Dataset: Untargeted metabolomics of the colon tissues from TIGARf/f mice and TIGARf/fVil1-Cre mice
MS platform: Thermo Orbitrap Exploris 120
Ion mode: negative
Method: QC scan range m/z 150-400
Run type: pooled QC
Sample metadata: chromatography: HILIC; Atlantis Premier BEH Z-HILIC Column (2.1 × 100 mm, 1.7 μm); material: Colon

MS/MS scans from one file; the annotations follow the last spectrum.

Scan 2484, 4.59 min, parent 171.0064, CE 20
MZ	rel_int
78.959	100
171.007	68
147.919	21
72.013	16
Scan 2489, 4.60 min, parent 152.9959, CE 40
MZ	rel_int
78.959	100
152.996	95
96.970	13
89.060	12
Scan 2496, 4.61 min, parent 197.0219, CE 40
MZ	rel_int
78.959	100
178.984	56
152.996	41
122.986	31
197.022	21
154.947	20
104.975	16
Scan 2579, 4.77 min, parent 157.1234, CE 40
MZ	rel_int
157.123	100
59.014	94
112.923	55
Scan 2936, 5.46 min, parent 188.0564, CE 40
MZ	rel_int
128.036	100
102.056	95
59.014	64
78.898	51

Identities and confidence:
2484 (171.0064): Likely formula C3H9O6P ([M-H]-, ion C3H8O6P-).
Possible structures for C3H9O6P [M-H]- (probability): Glycerol 3-phosphate, O=P(O)(O)OCC(O)CO: 0.34 | Glycerol 2-phosphate, O=P(O)(O)OC(CO)CO: 0.04 | other: 0.62
Annotated peaks: m/z 171.007 precursor | m/z 78.959 O3P-
2489 (152.9959): Ion formula C3H6O5P-; adduct and structure open.
Annotated peaks: m/z 152.996 precursor | m/z 96.970 H2O4P- | m/z 78.959 O3P-
2496 (197.0219): Ion formula C5H10O6P-; adduct and structure open.
Annotated peaks: m/z 197.022 precursor | m/z 152.996 C3H6O5P- | m/z 122.986 C2H4O4P- | m/z 104.975 C2H2O3P- | m/z 78.959 O3P-
2579 (157.1234): Likely formula C9H18O2 ([M-H]-, ion C9H17O2-).
Possible structures for C9H18O2 [M-H]- (probability): 3-ethyl-3,4-dimethylpentanoic acid, CCC(C)(CC(=O)O)C(C)C: 0.04 | 3,5,5-trimethyl-hexanoic acid, CC(CC(=O)O)CC(C)(C)C: 0.04 | Heptyl acetate, CCCCCCCOC(C)=O: 0.04 | other: 0.88
Annotated peaks: m/z 157.123 precursor | m/z 59.014 C2H3O2-
2936 (188.0564): Ion formula C7H10NO5-; adduct and structure open.
Annotated peaks: m/z 128.036 C5H6NO3- | m/z 102.056 C4H8NO2- | m/z 59.014 C2H3O2-
